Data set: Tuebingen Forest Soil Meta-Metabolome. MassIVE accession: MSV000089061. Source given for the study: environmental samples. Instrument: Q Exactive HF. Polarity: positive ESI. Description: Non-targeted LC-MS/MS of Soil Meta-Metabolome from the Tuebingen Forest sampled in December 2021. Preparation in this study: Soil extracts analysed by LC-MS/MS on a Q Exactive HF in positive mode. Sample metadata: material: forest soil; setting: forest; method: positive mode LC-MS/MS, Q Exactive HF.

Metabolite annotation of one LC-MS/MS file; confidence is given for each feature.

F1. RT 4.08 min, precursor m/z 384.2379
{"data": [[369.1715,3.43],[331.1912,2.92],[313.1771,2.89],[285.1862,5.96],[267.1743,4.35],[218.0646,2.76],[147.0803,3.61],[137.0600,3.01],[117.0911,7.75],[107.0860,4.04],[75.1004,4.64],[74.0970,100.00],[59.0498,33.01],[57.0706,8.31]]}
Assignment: The ion is C20H34NO6+.
Assigned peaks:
- 57.0706 = C4H9+
- 59.0498 = C3H7O+
- 107.0860 = C8H11+
- 117.0911 = C6H13O2+
- 267.1743 = C19H23O+
- 285.1862 = C19H25O2+ (loss of CH9NO4)

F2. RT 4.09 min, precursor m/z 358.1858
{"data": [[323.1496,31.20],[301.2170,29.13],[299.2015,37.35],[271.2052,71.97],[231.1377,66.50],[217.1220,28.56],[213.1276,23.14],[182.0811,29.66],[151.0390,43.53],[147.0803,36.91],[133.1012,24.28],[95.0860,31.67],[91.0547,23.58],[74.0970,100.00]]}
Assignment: The ion is C17H28NO7+.
Assigned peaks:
- 91.0547 = C7H7+
- 95.0860 = C7H11+
- 151.0390 = C8H7O3+
- 182.0811 = C9H12NO3+
- 213.1276 = C15H17O+
- 217.1220 = C14H17O2+
- 231.1377 = C15H19O2+
- 323.1496 = C17H23O6+ (loss of H2O + NH3)

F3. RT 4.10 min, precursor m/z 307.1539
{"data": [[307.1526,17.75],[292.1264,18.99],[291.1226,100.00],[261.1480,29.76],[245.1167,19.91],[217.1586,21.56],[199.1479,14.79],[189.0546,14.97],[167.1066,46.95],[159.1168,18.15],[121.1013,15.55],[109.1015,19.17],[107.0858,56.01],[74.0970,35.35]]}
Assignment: C17H23O5+; most likely C17H22O5 as [M+H]+. No structure assigned.
Candidates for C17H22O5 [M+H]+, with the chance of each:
- 0.22 Tenulin, CC1CC2OC(=O)C3(C)C2C(OC3(C)O)C2(C)C(=O)C=CC12
- 0.06 CC1CCC23C4C(=O)OC2(C1)OC1OC(=O)C4C1(C)C3(C)C
- 0.05 CC(C)(C)C1C2OC(=O)C1C1(C)CC3OC34C(=O)OC2C14C
- 0.67 not listed
Assigned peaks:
- 107.0858 = C8H11+
- 109.1015 = C8H13+
- 167.1066 = C10H15O2+
- 189.0546 = C11H9O3+
- 199.1479 = C15H19+
- 217.1586 = C15H21O+ (loss of C2H2O4)
- 245.1167 = C15H17O3+ (loss of C2H6O2)
- 261.1480 = C16H21O3+ (loss of CH2O2)
- 291.1226 = C16H19O5+ (loss of CH4)
- 307.1526 = precursor

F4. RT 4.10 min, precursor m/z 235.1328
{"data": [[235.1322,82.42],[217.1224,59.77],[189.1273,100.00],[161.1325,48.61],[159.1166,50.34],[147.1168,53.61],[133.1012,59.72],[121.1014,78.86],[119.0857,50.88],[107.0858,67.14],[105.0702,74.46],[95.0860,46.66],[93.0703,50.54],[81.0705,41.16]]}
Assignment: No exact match. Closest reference: 7alpha-Hydroxydehydrocostus lactone, C=C1CCC2(O)C(=C)C(=O)OC2C2C(=C)CCC12 ([M+H]+ 247.1329), shifted by -12.0000 (-C). Formula C14H18O3, [M+H]+. The link is tentative.
Assigned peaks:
- 81.0705 = C6H9+
- 93.0703 = C7H9+
- 95.0860 = C7H11+
- 105.0702 = C8H9+
- 107.0858 = C8H11+
- 119.0857 = C9H11+
- 161.1325 = C12H17+ (loss of C2H2O3)
- 189.1273 = C13H17O+ (loss of CH2O2)
- 217.1224 = C14H17O2+ (loss of H2O)
- 235.1322 = precursor

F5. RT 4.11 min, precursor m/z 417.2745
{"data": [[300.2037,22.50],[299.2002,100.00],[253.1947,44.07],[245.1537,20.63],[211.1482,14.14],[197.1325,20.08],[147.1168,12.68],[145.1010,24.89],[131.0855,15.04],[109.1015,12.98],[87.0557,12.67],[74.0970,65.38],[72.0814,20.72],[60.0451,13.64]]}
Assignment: The ion is C24H37N2O4+. This ion alone may not settle the call.
Assigned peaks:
- 60.0451 = C2H6NO+
- 72.0814 = C4H10N+
- 74.0970 = C4H12N+
- 87.0557 = C3H7N2O+
- 109.1015 = C8H13+
- 197.1325 = C15H17+
- 211.1482 = C16H19+
- 245.1537 = C16H21O2+
- 253.1947 = C19H25+
- 299.2002 = C20H27O2+

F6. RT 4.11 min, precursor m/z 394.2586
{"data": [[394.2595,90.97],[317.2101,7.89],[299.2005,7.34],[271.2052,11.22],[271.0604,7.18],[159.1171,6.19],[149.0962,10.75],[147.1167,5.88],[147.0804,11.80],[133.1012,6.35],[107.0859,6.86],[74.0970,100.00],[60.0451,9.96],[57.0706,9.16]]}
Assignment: The ion is C22H36NO5+. Likely class: Prenol lipids.
Assigned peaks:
- 57.0706 = C4H9+
- 60.0451 = C2H6NO+
- 74.0970 = C4H12N+
- 107.0859 = C8H11+
- 271.2052 = C19H27O+
- 299.2005 = C20H27O2+ (loss of C2H9NO3)
- 394.2595 = precursor

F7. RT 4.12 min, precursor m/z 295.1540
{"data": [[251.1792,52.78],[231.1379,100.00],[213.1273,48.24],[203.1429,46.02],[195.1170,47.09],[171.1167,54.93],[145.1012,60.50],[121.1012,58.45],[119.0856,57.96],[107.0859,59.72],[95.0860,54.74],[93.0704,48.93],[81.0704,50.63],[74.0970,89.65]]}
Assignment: C16H23O5+; most likely C16H22O5 as [M+H]+. No structure assigned.
Assigned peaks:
- 81.0704 = C6H9+
- 93.0704 = C7H9+
- 95.0860 = C7H11+
- 107.0859 = C8H11+
- 119.0856 = C9H11+
- 195.1170 = C15H15+
- 203.1429 = C14H19O+ (loss of C2H4O4)
- 213.1273 = C15H17O+ (loss of CH6O4)
- 231.1379 = C15H19O2+ (loss of CH2O2 + H2O)

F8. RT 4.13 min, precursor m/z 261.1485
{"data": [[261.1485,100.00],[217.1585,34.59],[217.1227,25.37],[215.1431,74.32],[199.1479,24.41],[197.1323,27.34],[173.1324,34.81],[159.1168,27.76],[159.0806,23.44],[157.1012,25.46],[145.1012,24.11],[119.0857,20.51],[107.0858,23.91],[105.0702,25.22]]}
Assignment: The ion is C16H21O3+.
Assigned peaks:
- 105.0702 = C8H9+
- 107.0858 = C8H11+
- 119.0857 = C9H11+
- 159.0806 = C11H11O+
- 197.1323 = C15H17+ (loss of CH2O2 + H2O)
- 199.1479 = C15H19+ (loss of CH2O3)
- 215.1431 = C15H19O+ (loss of CH2O2)
- 217.1227 = C14H17O2+ (loss of C2H4O)
- 217.1585 = C15H21O+ (loss of CO2)
- 261.1485 = precursor

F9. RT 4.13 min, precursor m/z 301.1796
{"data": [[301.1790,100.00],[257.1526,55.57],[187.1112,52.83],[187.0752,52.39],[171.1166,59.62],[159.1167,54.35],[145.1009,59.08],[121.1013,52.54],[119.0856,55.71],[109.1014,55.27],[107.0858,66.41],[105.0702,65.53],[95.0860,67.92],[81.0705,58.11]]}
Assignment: The ion is C19H25O3+.
Assigned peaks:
- 81.0705 = C6H9+
- 95.0860 = C7H11+
- 105.0702 = C8H9+
- 107.0858 = C8H11+
- 109.1014 = C8H13+
- 119.0856 = C9H11+
- 187.0752 = C12H11O2+
- 187.1112 = C13H15O+
- 301.1790 = precursor

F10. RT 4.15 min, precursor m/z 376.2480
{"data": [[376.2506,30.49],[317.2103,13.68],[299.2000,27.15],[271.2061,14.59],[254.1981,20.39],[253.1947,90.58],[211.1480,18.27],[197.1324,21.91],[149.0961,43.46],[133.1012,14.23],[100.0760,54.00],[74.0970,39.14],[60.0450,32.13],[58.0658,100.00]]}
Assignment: The ion is C22H34NO4+. Likely class: Prenol lipids.
Assigned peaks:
- 58.0658 = C3H8N+
- 60.0450 = C2H6NO+
- 74.0970 = C4H12N+
- 100.0760 = C5H10NO+
- 197.1324 = C15H17+
- 211.1480 = C16H19+
- 253.1947 = C19H25+
- 271.2061 = C19H27O+
- 299.2000 = C20H27O2+ (loss of C2H7NO2)
- 376.2506 = precursor

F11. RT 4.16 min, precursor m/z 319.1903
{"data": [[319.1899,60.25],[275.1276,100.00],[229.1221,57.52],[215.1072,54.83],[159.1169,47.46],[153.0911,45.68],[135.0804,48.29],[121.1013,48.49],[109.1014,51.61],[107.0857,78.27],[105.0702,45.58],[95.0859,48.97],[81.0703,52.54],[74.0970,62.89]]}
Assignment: The ion is C19H27O4+.
Assigned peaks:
- 81.0703 = C6H9+
- 95.0859 = C7H11+
- 105.0702 = C8H9+
- 107.0857 = C8H11+
- 109.1014 = C8H13+
- 135.0804 = C9H11O+
- 153.0911 = C9H13O2+
- 215.1072 = C14H15O2+
- 229.1221 = C15H17O2+ (loss of C4H10O2)
- 275.1276 = C16H19O4+ (loss of C3H8)
- 319.1899 = precursor

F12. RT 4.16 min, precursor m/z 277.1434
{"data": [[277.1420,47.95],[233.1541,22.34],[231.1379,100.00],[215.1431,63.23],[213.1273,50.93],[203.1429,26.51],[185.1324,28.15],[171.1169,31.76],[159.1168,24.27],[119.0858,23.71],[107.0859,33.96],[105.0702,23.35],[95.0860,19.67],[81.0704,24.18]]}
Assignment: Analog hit: parthenolide | C=C1C(=O)OC2C1CCC(C)=CCCC1(C)OC21 | [M+H]+ | delta +27.9949 | +CO. Ion C16H21O4+, neutral C16H20O4. The formula is firmer than the structure.
Assigned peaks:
- 81.0704 = C6H9+
- 95.0860 = C7H11+
- 105.0702 = C8H9+
- 107.0859 = C8H11+
- 119.0858 = C9H11+
- 185.1324 = C14H17+ (loss of C2H4O4)
- 203.1429 = C14H19O+ (loss of C2H2O3)
- 213.1273 = C15H17O+ (loss of CH2O2 + H2O)
- 215.1431 = C15H19O+ (loss of CH2O3)
- 231.1379 = C15H19O2+ (loss of CH2O2)
- 277.1420 = precursor

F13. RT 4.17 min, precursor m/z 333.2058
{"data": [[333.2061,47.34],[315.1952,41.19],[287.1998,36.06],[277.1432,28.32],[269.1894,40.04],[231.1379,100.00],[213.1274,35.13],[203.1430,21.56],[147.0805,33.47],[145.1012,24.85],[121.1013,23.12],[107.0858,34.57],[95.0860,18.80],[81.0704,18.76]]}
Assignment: C20H29O4+; most likely C20H28O4 as [M+H]+. No structure assigned. Likely class: Prenol lipids.
Assigned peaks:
- 81.0704 = C6H9+
- 95.0860 = C7H11+
- 107.0858 = C8H11+
- 203.1430 = C14H19O+
- 213.1274 = C15H17O+
- 231.1379 = C15H19O2+
- 269.1894 = C19H25O+ (loss of CH2O2 + H2O)
- 277.1432 = C16H21O4+ (loss of C4H8)
- 315.1952 = C20H27O3+ (loss of H2O)
- 333.2061 = precursor

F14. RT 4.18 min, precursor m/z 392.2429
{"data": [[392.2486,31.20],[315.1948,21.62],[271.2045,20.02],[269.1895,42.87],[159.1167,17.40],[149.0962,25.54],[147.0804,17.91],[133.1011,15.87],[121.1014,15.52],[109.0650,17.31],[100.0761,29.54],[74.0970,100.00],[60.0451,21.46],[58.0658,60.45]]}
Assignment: The ion is C22H34NO5+.
Assigned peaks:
- 58.0658 = C3H8N+
- 60.0451 = C2H6NO+
- 74.0970 = C4H12N+
- 100.0761 = C5H10NO+
- 109.0650 = C7H9O+
- 269.1895 = C19H25O+

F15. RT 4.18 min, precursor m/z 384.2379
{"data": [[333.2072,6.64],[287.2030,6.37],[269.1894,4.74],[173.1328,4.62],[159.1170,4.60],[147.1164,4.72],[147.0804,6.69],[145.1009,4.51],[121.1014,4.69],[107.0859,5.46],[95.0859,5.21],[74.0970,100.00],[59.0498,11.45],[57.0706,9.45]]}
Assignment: The ion is C20H34NO6+.
Assigned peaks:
- 57.0706 = C4H9+
- 59.0498 = C3H7O+
- 95.0859 = C7H11+
- 107.0859 = C8H11+
- 269.1894 = C19H25O+

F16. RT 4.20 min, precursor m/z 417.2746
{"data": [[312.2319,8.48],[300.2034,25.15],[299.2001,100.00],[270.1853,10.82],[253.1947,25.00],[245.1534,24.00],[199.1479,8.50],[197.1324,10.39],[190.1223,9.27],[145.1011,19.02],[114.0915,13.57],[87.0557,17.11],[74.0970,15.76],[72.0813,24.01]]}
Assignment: The ion is C24H37N2O4+. This ion alone may not settle the call.
Assigned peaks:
- 72.0813 = C4H10N+
- 74.0970 = C4H12N+
- 87.0557 = C3H7N2O+
- 114.0915 = C6H12NO+
- 190.1223 = C12H16NO+
- 197.1324 = C15H17+
- 199.1479 = C15H19+
- 245.1534 = C16H21O2+
- 253.1947 = C19H25+
- 270.1853 = C18H24NO+
- 299.2001 = C20H27O2+
- 312.2319 = C21H30NO+

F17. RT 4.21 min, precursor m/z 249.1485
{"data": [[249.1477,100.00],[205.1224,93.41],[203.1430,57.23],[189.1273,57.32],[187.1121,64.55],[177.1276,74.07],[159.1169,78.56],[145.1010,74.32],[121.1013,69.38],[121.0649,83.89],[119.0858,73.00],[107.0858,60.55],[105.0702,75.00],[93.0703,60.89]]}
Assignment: The ion is C15H21O3+.
Assigned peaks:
- 93.0703 = C7H9+
- 105.0702 = C8H9+
- 107.0858 = C8H11+
- 119.0858 = C9H11+
- 121.0649 = C8H9O+
- 177.1276 = C12H17O+ (loss of C3H4O2)
- 187.1121 = C13H15O+ (loss of C2H6O2)
- 189.1273 = C13H17O+ (loss of C2H4O2)
- 203.1430 = C14H19O+ (loss of CH2O2)
- 205.1224 = C13H17O2+ (loss of C2H4O)
- 249.1477 = precursor

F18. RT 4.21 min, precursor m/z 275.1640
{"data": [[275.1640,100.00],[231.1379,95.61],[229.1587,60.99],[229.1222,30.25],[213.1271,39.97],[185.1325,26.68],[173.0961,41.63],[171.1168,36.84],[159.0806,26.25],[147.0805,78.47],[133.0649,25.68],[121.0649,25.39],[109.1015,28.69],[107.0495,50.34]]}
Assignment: The ion is C17H23O3+.
Candidates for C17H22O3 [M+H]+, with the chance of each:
- 0.33 Podocarpic acid, CC1(C(=O)O)CCCC2(C)c3cc(O)ccc3CCC12
- 0.04 C=C1CCCC2(C)Cc3occ(C)c3C(OC(C)=O)C12
- 0.63 not listed
Assigned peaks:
- 107.0495 = C7H7O+
- 109.1015 = C8H13+
- 121.0649 = C8H9O+
- 133.0649 = C9H9O+
- 159.0806 = C11H11O+
- 173.0961 = C12H13O+
- 185.1325 = C14H17+ (loss of C3H6O3)
- 213.1271 = C15H17O+ (loss of C2H6O2)
- 229.1222 = C15H17O2+ (loss of C2H6O)
- 229.1587 = C16H21O+ (loss of CH2O2)
- 231.1379 = C15H19O2+ (loss of C2H4O)
- 275.1640 = precursor

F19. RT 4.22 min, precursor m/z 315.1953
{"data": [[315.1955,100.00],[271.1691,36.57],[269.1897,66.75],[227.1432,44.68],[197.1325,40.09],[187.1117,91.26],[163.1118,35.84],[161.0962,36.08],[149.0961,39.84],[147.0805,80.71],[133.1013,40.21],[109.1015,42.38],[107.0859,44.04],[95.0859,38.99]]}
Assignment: The ion is C20H27O3+.
Candidates, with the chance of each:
- 0.06 CC(C)(O)c1ccc2c(c1)C(O)CC1C(C)(C(=O)O)CCCC21C as [M+H-H2O]+
- 0.05 CC(C)c1ccc2c(c1)C(=O)CC1C(C)(C(=O)O)CCCC21C as [M+H]+
- 0.05 12-Oxograndiflorenic acid, C=C1CC23CCC4C(C)(C(=O)O)CCCC4(C)C2=CC(=O)C1C3 as [M+H]+
- 0.04 C=C(CO)c1ccc2c(c1)CCC1C(C)(C(=O)O)CCCC21C as [M+H]+
- 0.80 not listed
Assigned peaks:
- 95.0859 = C7H11+
- 107.0859 = C8H11+
- 109.1015 = C8H13+
- 161.0962 = C11H13O+
- 163.1118 = C11H15O+
- 187.1117 = C13H15O+
- 197.1325 = C15H17+
- 227.1432 = C16H19O+ (loss of C4H8O2)
- 269.1897 = C19H25O+ (loss of CH2O2)
- 271.1691 = C18H23O2+ (loss of C2H4O)
- 315.1955 = precursor

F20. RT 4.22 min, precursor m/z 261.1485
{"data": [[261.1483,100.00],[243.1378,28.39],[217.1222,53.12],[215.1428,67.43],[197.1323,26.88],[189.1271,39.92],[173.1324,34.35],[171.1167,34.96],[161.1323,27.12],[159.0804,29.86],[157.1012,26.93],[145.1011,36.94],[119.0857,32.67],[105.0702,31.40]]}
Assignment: The ion is C16H21O3+.
Assigned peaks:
- 105.0702 = C8H9+
- 119.0857 = C9H11+
- 159.0804 = C11H11O+
- 161.1323 = C12H17+
- 189.1271 = C13H17O+ (loss of C3H4O2)
- 197.1323 = C15H17+ (loss of CH2O2 + H2O)
- 215.1428 = C15H19O+ (loss of CH2O2)
- 217.1222 = C14H17O2+ (loss of C2H4O)
- 243.1378 = C16H19O2+ (loss of H2O)
- 261.1483 = precursor

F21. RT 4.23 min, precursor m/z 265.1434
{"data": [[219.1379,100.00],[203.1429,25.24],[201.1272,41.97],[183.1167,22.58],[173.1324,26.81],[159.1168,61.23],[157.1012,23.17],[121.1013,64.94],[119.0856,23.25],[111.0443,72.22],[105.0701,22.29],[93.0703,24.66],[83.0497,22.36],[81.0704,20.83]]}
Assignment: C15H21O4+; most likely C15H20O4 as [M+H]+. No structure assigned.
Candidates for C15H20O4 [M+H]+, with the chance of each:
- 0.14 Burrodin, C=C1C(=O)OC2CC(C)C3C(O)CC(=O)C3(C)CC12
- 0.04 C=C1C(=O)OCC1CC=C(C)CC1CC(C)C(=O)O1
- 0.82 not listed
Assigned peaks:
- 81.0704 = C6H9+
- 83.0497 = C5H7O+
- 93.0703 = C7H9+
- 105.0701 = C8H9+
- 111.0443 = C6H7O2+
- 119.0856 = C9H11+
- 183.1167 = C14H15+ (loss of CH6O4)
- 201.1272 = C14H17O+ (loss of CH2O2 + H2O)
- 203.1429 = C14H19O+ (loss of CH2O3)
- 219.1379 = C14H19O2+ (loss of CH2O2)

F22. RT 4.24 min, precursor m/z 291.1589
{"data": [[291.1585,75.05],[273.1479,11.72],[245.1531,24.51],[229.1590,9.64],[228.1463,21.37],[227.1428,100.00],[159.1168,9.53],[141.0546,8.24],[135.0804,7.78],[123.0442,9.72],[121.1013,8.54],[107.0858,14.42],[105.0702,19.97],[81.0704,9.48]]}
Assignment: The ion is C17H23O4+.
Assigned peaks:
- 81.0704 = C6H9+
- 105.0702 = C8H9+
- 107.0858 = C8H11+
- 123.0442 = C7H7O2+
- 135.0804 = C9H11O+
- 141.0546 = C7H9O3+
- 227.1428 = C16H19O+ (loss of CH2O2 + H2O)
- 229.1590 = C16H21O+ (loss of CH2O3)
- 245.1531 = C16H21O2+ (loss of CH2O2)
- 273.1479 = C17H21O3+ (loss of H2O)
- 291.1585 = precursor

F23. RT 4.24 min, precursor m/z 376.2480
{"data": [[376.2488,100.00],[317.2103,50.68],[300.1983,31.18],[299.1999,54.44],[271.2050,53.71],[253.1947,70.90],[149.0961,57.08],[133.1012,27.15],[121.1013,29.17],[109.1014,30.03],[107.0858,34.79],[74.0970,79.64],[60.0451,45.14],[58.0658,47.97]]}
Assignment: The ion is C22H34NO4+. Likely class: Prenol lipids.
Assigned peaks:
- 58.0658 = C3H8N+
- 60.0451 = C2H6NO+
- 74.0970 = C4H12N+
- 107.0858 = C8H11+
- 109.1014 = C8H13+
- 253.1947 = C19H25+
- 271.2050 = C19H27O+
- 299.1999 = C20H27O2+ (loss of C2H7NO2)
- 376.2488 = precursor

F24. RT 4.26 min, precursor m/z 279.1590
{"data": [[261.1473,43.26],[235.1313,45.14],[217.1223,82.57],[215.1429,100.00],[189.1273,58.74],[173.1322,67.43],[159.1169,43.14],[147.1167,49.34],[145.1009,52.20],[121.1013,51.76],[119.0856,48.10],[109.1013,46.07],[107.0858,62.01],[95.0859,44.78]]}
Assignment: Level 3: related to the [M+H]+ ion of Burrodin, C=C1C(=O)OC2CC(C)C3C(O)CC(=O)C3(C)CC12, with +CH2 (+14.0157 Da). Ion C16H23O4+, neutral C16H22O4. The link is tentative.
Assigned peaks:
- 95.0859 = C7H11+
- 107.0858 = C8H11+
- 109.1013 = C8H13+
- 119.0856 = C9H11+
- 189.1273 = C13H17O+ (loss of C3H6O3)
- 215.1429 = C15H19O+ (loss of CH2O2 + H2O)
- 217.1223 = C14H17O2+ (loss of C2H6O2)

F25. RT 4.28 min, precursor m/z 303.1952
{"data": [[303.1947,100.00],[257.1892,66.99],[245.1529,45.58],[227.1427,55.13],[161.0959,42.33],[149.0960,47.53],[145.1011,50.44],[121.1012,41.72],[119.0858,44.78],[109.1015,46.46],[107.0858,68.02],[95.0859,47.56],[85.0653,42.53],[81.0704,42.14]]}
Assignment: The ion is C19H27O3+.
Assigned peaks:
- 81.0704 = C6H9+
- 85.0653 = C5H9O+
- 95.0859 = C7H11+
- 107.0858 = C8H11+
- 109.1015 = C8H13+
- 119.0858 = C9H11+
- 161.0959 = C11H13O+
- 227.1427 = C16H19O+ (loss of C3H8O2)
- 245.1529 = C16H21O2+ (loss of C3H6O)
- 303.1947 = precursor

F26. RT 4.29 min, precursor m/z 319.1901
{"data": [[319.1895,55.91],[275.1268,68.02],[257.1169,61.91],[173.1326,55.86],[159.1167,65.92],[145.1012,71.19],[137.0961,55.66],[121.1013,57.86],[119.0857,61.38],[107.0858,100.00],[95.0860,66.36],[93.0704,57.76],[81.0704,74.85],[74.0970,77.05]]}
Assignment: The ion is C19H27O4+.
Assigned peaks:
- 81.0704 = C6H9+
- 93.0704 = C7H9+
- 95.0860 = C7H11+
- 107.0858 = C8H11+
- 119.0857 = C9H11+
- 137.0961 = C9H13O+
- 257.1169 = C16H17O3+ (loss of C3H10O)
- 319.1895 = precursor

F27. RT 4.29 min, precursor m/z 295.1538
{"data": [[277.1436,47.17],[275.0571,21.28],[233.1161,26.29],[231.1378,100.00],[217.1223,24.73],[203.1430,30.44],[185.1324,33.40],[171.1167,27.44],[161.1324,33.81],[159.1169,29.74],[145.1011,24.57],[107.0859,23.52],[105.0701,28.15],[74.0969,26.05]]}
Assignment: C16H23O5+; most likely C16H22O5 as [M+H]+. No structure assigned.
Assigned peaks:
- 105.0701 = C8H9+
- 107.0859 = C8H11+
- 161.1324 = C12H17+
- 185.1324 = C14H17+
- 203.1430 = C14H19O+ (loss of C2H4O4)
- 217.1223 = C14H17O2+ (loss of C2H6O3)
- 231.1378 = C15H19O2+ (loss of CH2O2 + H2O)
- 277.1436 = C16H21O4+ (loss of H2O)

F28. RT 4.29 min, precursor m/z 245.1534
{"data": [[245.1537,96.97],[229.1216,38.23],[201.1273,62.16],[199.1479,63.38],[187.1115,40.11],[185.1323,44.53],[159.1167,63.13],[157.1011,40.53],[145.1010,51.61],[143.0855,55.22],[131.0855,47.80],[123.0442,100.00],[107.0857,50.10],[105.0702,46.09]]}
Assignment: The ion is C16H21O2+.
Assigned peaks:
- 105.0702 = C8H9+
- 107.0857 = C8H11+
- 123.0442 = C7H7O2+
- 143.0855 = C11H11+
- 185.1323 = C14H17+ (loss of C2H4O2)
- 187.1115 = C13H15O+ (loss of C3H6O)
- 199.1479 = C15H19+ (loss of CH2O2)
- 201.1273 = C14H17O+ (loss of C2H4O)
- 229.1216 = C15H17O2+ (loss of CH4)
- 245.1537 = precursor

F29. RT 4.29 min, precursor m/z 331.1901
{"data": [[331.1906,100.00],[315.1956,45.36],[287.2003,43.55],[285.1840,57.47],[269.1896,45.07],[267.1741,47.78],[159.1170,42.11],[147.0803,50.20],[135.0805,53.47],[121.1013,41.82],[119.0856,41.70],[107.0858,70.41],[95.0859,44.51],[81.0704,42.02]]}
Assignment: The ion is C20H27O4+.
Assigned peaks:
- 81.0704 = C6H9+
- 95.0859 = C7H11+
- 107.0858 = C8H11+
- 119.0856 = C9H11+
- 135.0805 = C9H11O+
- 267.1741 = C19H23O+ (loss of CH2O2 + H2O)
- 269.1896 = C19H25O+ (loss of CH2O3)
- 287.2003 = C19H27O2+ (loss of CO2)
- 331.1906 = precursor

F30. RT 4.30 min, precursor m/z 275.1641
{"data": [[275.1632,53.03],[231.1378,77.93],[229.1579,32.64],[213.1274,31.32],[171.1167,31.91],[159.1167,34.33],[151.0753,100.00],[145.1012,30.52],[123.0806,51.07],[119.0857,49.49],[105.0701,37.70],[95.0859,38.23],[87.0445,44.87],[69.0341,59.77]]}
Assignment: The ion is C17H23O3+.
Assigned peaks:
- 69.0341 = C4H5O+
- 87.0445 = C4H7O2+
- 95.0859 = C7H11+
- 105.0701 = C8H9+
- 119.0857 = C9H11+
- 123.0806 = C8H11O+
- 151.0753 = C9H11O2+
- 213.1274 = C15H17O+ (loss of C2H6O2)
- 229.1579 = C16H21O+ (loss of CH2O2)
- 231.1378 = C15H19O2+ (loss of C2H4O)
- 275.1632 = precursor
